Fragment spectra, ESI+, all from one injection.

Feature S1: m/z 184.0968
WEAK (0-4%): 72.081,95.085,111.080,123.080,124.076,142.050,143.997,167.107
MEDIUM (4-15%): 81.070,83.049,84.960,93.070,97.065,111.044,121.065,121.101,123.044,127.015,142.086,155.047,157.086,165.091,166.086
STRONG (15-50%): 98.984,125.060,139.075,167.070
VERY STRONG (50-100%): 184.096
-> Likely formula C9H13NO3 ([M+H]+, ion C9H14NO3+). Estimated probability 0.90. It comes off at 207 s.
Ranked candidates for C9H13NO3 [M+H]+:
  3-Aipta, CC(=O)C1=C(O)C(C(C)C)NC1=O, p=0.19
  none of these, p=0.81
Peak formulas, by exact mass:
  184.096 C9H14NO3+ precursor
  167.070 C9H11O3+ (NH3 lost)
  166.086 C9H12NO2+ (H2O lost)
  157.086 C8H13O3+ (HCN lost)
  142.086 C7H12NO2+ (C2H2O lost)
  142.050 C6H8NO3+ (C3H6 lost)
  139.075 C8H11O2+ (CH3NO lost)
  125.060 C7H9O2+ (C2H5NO lost)
  124.076 C7H10NO+ (C2H4O2 lost)
  123.080 C8H11O+ (CH3NO2 lost)
  123.044 C7H7O2+ (C2H7NO lost)
  121.065 C8H9O+ (CH5NO2 lost)
  111.080 C7H11O+ (C2H3NO2 lost)
  111.044 C6H7O2+ (C3H7NO lost)
  97.065 C6H9O+ (C3H5NO2 lost)
  95.085 C7H11+ (C2H3NO3 lost)
  93.070 C7H9+ (C2H5NO3 lost)
  83.049 C5H7O+
  81.070 C6H9+
  72.081 C4H10N+

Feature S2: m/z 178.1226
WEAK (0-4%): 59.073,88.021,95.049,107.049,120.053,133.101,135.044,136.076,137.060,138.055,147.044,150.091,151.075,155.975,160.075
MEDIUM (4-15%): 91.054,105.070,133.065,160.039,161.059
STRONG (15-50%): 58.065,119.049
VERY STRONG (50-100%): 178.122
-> Composition C11H16NO+; not identified further. Estimated probability 0.96. It comes off at 198 s.
Ranked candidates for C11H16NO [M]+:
  (2-formylphenyl)methyl-trimethylazanium, C[N+](C)(C)Cc1ccccc1C=O, p=0.25
  trimethyl(phenacyl)azanium, C[N+](C)(C)CC(=O)c1ccccc1, p=0.04
  (3-formylphenyl)methyl-trimethylazanium, C[N+](C)(C)Cc1cccc(C=O)c1, p=0.03
  none of these, p=0.68
Peak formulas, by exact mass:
  178.122 C11H16NO+ precursor
  150.091 C9H12NO+ (C2H4 lost)
  136.076 C8H10NO+ (C3H6 lost)
  133.101 C10H13+ (CH3NO lost)
  133.065 C9H9O+ (C2H7N lost)
  119.049 C8H7O+ (C3H9N lost)
  107.049 C7H7O+ (C4H9N lost)
  105.070 C8H9+ (C3H7NO lost)
  95.049 C6H7O+ (C5H9N lost)
  91.054 C7H7+ (C4H9NO lost)
  58.065 C3H8N+

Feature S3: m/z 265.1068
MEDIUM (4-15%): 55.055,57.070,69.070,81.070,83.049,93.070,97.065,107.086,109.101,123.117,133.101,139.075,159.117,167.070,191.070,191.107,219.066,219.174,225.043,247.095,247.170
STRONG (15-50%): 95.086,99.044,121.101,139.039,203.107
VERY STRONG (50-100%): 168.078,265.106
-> Composition C14H17O5+; not identified further. Estimated probability 1.00. It comes off at 204 s.
Peak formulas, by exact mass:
  265.106 C14H17O5+ precursor
  247.095 C14H15O4+ (H2O lost)
  219.066 C12H11O4+ (C2H6O lost)
  203.107 C13H15O2+ (CH2O3 lost)
  191.107 C12H15O2+ (C2H2O3 lost)
  191.070 C11H11O3+ (C3H6O2 lost)
  168.078 C9H12O3+•
  167.070 C9H11O3+ (C5H6O2 lost)
  159.117 C12H15+
  139.075 C8H11O2+
  139.039 C7H7O3+
  133.101 C10H13+
  121.101 C9H13+
  109.101 C8H13+
  107.086 C8H11+
  99.044 C5H7O2+
  97.065 C6H9O+
  95.086 C7H11+
  93.070 C7H9+
  83.049 C5H7O+
  81.070 C6H9+
  69.070 C5H9+
  57.070 C4H9+
  55.055 C4H7+

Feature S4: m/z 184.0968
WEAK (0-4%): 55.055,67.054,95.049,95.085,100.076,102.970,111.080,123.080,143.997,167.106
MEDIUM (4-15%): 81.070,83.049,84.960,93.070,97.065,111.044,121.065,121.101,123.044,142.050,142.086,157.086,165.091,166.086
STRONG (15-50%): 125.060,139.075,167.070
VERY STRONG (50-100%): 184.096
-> Composition C9H14NO3+; not identified further. Estimated probability 1.00. It comes off at 197 s.
Peak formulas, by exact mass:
  184.096 C9H14NO3+ precursor
  167.070 C9H11O3+ (NH3 lost)
  166.086 C9H12NO2+ (H2O lost)
  157.086 C8H13O3+ (HCN lost)
  142.086 C7H12NO2+ (C2H2O lost)
  142.050 C6H8NO3+ (C3H6 lost)
  139.075 C8H11O2+ (CH3NO lost)
  125.060 C7H9O2+ (C2H5NO lost)
  123.080 C8H11O+ (CH3NO2 lost)
  123.044 C7H7O2+ (C2H7NO lost)
  121.065 C8H9O+ (CH5NO2 lost)
  111.080 C7H11O+ (C2H3NO2 lost)
  111.044 C6H7O2+ (C3H7NO lost)
  100.076 C5H10NO+ (C4H4O2 lost)
  97.065 C6H9O+ (C3H5NO2 lost)
  95.085 C7H11+ (C2H3NO3 lost)
  95.049 C6H7O+ (C3H7NO2 lost)
  93.070 C7H9+ (C2H5NO3 lost)
  83.049 C5H7O+
  81.070 C6H9+
  67.054 C5H7+
  55.055 C4H7+

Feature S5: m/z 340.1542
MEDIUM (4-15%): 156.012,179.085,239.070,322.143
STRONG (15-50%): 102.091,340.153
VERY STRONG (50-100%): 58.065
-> Likely formula C20H21NO4 ([M+H]+, ion C20H22NO4+). Estimated probability 0.89. It comes off at 213 s.
Ranked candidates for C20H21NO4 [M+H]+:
  CN(C)CC(O)COc1ccc2c(=O)cc(-c3ccccc3)oc2c1, p=0.45
  none of these, p=0.55
Peak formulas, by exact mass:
  340.153 C20H22NO4+ precursor
  322.143 C20H20NO3+ (H2O lost)
  239.070 C15H11O3+
  179.085 C14H11+
  102.091 C5H12NO+
  58.065 C3H8N+

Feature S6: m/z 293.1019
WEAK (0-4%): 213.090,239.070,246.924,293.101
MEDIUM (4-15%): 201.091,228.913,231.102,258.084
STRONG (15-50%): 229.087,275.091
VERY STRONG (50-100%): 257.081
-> Putatively Altenuene (C15H16O6, [M+H]+): C12(C)CC(O)C(O)C=C1c1cc(OC)cc(O)c1C(=O)O2. Compound class: Benzopyrans. It comes off at 206 s.
Peak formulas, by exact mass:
  293.101 C15H17O6+ precursor
  275.091 C15H15O5+ (H2O lost)
  257.081 C15H13O4+ (2 H2O lost)
  239.070 C15H11O3+ (3 H2O lost)
  231.102 C14H15O3+ (CH2O3 lost)
  213.090 C14H13O2+ (CH4O4 lost)
  201.091 C13H13O2+ (C2H4O4 lost)

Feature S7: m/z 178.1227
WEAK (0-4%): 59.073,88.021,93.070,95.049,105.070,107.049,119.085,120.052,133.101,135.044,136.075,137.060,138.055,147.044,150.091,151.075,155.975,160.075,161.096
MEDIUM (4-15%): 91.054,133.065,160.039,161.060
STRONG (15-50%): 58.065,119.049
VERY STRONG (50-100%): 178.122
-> Composition C11H16NO+; not identified further. Estimated probability 0.96. It comes off at 209 s.
Ranked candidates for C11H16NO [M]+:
  (2-formylphenyl)methyl-trimethylazanium, C[N+](C)(C)Cc1ccccc1C=O, p=0.13
  trimethyl(phenacyl)azanium, C[N+](C)(C)CC(=O)c1ccccc1, p=0.04
  (3-formylphenyl)methyl-trimethylazanium, C[N+](C)(C)Cc1cccc(C=O)c1, p=0.03
  none of these, p=0.80
Peak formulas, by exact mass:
  178.122 C11H16NO+ precursor
  150.091 C9H12NO+ (C2H4 lost)
  136.075 C8H10NO+ (C3H6 lost)
  133.101 C10H13+ (CH3NO lost)
  133.065 C9H9O+ (C2H7N lost)
  119.049 C8H7O+ (C3H9N lost)
  105.070 C8H9+ (C3H7NO lost)
  95.049 C6H7O+ (C5H9N lost)
  91.054 C7H7+ (C4H9NO lost)
  58.065 C3H8N+

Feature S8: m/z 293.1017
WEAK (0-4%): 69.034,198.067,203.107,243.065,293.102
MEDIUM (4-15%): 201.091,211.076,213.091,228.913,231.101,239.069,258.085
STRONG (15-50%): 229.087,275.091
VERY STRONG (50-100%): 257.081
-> Level 2: Altenuene | C15H16O6 | [M+H]+ | COc1cc(O)c2c(c1)C1=CC(O)C(O)CC1(C)OC2=O. It comes off at 195 s.
Peak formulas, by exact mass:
  293.102 C15H17O6+ precursor
  275.091 C15H15O5+ (H2O lost)
  257.081 C15H13O4+ (2 H2O lost)
  239.069 C15H11O3+ (3 H2O lost)
  231.101 C14H15O3+ (CH2O3 lost)
  213.091 C14H13O2+ (CH4O4 lost)
  211.076 C14H11O2+ (CH6O4 lost)
  203.107 C13H15O2+ (C2H2O4 lost)
  201.091 C13H13O2+ (C2H4O4 lost)
  69.034 C4H5O+

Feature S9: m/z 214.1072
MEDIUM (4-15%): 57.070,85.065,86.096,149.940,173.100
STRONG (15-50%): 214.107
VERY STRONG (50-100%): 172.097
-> Composition C10H16NO4+; not identified further. Estimated probability 1.00. It comes off at 202 s.
Peak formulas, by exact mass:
  214.107 C10H16NO4+ precursor
  172.097 C8H14NO3+ (C2H2O lost)
  86.096 C5H12N+
  85.065 C5H9O+
  57.070 C4H9+

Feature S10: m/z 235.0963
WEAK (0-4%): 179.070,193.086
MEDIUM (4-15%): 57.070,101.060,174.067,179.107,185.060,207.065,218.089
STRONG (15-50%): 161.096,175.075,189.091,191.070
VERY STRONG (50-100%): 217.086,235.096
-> Likely formula C13H14O4 ([M+H]+, ion C13H15O4+). Estimated probability 0.84. It comes off at 203 s.
Peak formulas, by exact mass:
  235.096 C13H15O4+ precursor
  217.086 C13H13O3+ (H2O lost)
  207.065 C11H11O4+ (C2H4 lost)
  191.070 C11H11O3+ (C2H4O lost)
  189.091 C12H13O2+ (CH2O2 lost)
  185.060 C12H9O2+ (CH6O2 lost)
  179.107 C11H15O2+ (C2O2 lost)
  175.075 C11H11O2+ (C2H4O2 lost)
  174.067 C11H10O2+•
  161.096 C11H13O+ (C2H2O3 lost)
  101.060 C5H9O2+
  57.070 C4H9+

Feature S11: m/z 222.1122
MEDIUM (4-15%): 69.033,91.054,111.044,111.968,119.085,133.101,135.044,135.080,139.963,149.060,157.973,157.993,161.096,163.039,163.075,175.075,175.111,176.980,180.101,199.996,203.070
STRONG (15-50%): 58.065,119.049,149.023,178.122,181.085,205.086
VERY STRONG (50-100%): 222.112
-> Composition C12H16NO3+; not identified further. Estimated probability 1.00. It comes off at 211 s.
Peak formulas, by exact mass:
  222.112 C12H16NO3+ precursor
  205.086 C12H13O3+ (NH3 lost)
  181.085 C10H13O3+ (C2H3N lost)
  180.101 C10H14NO2+ (C2H2O lost)
  178.122 C11H16NO+ (CO2 lost)
  175.075 C11H11O2+ (CH5NO lost)
  163.075 C10H11O2+ (C2H5NO lost)
  163.039 C9H7O3+ (C3H9N lost)
  161.096 C11H13O+ (CH3NO2 lost)
  149.060 C9H9O2+ (C3H7NO lost)
  149.023 C8H5O3+ (C4H11N lost)
  135.080 C9H11O+ (C3H5NO2 lost)
  135.044 C8H7O2+ (C4H9NO lost)
  133.101 C10H13+ (C2H3NO3 lost)
  119.085 C9H11+
  119.049 C8H7O+
  111.044 C6H7O2+
  91.054 C7H7+
  69.033 C4H5O+

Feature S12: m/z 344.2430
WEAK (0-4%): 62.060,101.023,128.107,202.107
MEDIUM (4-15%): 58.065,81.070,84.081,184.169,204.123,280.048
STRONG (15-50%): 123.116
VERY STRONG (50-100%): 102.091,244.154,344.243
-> Likely formula C18H33NO5 ([M+H]+, ion C18H34NO5+). Class: Fatty Acyls. Estimated probability 0.95. It comes off at 199 s.
Ranked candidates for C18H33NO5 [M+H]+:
  CCCOC(=O)CCC(=O)OC1CC(C)(C)N(CCO)C(C)(C)C1 (in silico), p=0.07
  CC(C)OC(=O)CCC(=O)OC1CC(C)(C)N(CCO)C(C)(C)C1 (in silico), p=0.04
  none of these, p=0.89
Peak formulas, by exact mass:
  344.243 C18H34NO5+ precursor
  244.154 C12H22NO4+
  204.123 C9H18NO4+
  184.169 C11H22NO+
  123.116 C9H15+
  102.091 C5H12NO+
  84.081 C5H10N+
  81.070 C6H9+
  58.065 C3H8N+

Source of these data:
Mass spectrometer: Q Exactive
Study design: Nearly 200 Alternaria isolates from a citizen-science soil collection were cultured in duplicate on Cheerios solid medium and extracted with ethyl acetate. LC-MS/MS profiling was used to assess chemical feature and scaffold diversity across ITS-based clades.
Extract: ethyl acetate
Run type: standard
Method: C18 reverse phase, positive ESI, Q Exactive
Study: Chemical and Genetic Fungal Diversity
Keywords: LCMS, ALTERNARIA
